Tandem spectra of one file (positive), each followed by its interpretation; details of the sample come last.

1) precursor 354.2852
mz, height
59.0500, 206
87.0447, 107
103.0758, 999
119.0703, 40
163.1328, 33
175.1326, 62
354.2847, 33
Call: Ion C17H40NO6+, likely [M+NH4]+ of C17H36O6; structure open. Likely class: Organooxygen compounds. tR 139 s.
Candidates for C17H36O6 [M+NH4]+, with the chance of each: CCCCOCCOCCOCOCCOCCOCCCC (0.42); something else (0.58)

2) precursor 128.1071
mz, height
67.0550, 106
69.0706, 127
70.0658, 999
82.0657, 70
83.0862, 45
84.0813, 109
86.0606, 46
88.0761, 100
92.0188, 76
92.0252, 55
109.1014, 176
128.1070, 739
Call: Composition C7H14NO+; not identified further. tR 136 s.

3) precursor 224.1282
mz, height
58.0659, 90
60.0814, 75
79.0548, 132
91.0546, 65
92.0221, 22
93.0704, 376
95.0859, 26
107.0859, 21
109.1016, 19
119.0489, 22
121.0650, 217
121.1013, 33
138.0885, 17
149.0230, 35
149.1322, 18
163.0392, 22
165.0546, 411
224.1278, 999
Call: Composition C12H18NO3+; not identified further. tR 136 s.
Candidates for C12H18NO3 [M]+, with the chance of each: tyrosine betaine, C[N+](C)(C)C(Cc1ccc(O)cc1)C(=O)O (0.10); C[N+](C)(C)CC(OC(=O)O)c1ccccc1 (in silico) (0.05); something else (0.85)

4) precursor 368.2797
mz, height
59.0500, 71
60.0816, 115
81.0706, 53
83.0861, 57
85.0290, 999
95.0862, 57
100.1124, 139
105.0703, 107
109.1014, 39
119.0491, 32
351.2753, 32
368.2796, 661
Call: Assigned ions: 105.0703 C8H9+, 100.1124 C6H14N+, 85.0290 C4H5O2+, 60.0816 C3H10N+. Level 3: CAR 14:2 | C21H37NO4 | [M+H]+. tR 137 s.

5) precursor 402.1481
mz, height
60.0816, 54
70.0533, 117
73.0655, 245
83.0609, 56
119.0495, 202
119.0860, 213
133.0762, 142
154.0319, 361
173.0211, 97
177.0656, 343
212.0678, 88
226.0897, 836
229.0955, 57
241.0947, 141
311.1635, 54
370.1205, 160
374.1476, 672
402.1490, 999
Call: Ion C20H24N3O4S+, likely [M+H]+ of C20H23N3O4S; structure open. Likely class: Benzimidazoles. tR 135 s.

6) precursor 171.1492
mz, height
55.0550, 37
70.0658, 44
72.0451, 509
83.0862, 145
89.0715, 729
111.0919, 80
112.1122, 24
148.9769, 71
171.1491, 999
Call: Ion C9H19N2O+, likely [M+H]+ of C9H18N2O; structure open. tR 134 s.
Candidates for C9H18N2O [M+H]+, with the chance of each: 3-Cyclohexyl-1,1-dimethylurea, CN(C)C(=O)NC1CCCCC1 (0.28); something else (0.72)

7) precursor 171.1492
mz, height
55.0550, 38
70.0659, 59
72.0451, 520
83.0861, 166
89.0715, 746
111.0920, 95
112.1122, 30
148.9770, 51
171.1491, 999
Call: Main product ions: 89.0715 C3H9N2O+, 83.0861 C6H11+, 72.0451 C3H6NO+. Ion C9H19N2O+, likely [M+H]+ of C9H18N2O; structure open. tR 143 s.
Candidates for C9H18N2O [M+H]+, with the chance of each: 3-Cyclohexyl-1,1-dimethylurea, CN(C)C(=O)NC1CCCCC1 (0.28); something else (0.72)

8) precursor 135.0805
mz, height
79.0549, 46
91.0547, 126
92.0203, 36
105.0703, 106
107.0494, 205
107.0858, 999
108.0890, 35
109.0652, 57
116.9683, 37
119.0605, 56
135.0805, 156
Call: Composition C9H11O+; not identified further. Likely class: Benzene and substituted derivatives. tR 144 s.

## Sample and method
Organism: Homo sapiens
MS platform: Q-Exactive MS
Study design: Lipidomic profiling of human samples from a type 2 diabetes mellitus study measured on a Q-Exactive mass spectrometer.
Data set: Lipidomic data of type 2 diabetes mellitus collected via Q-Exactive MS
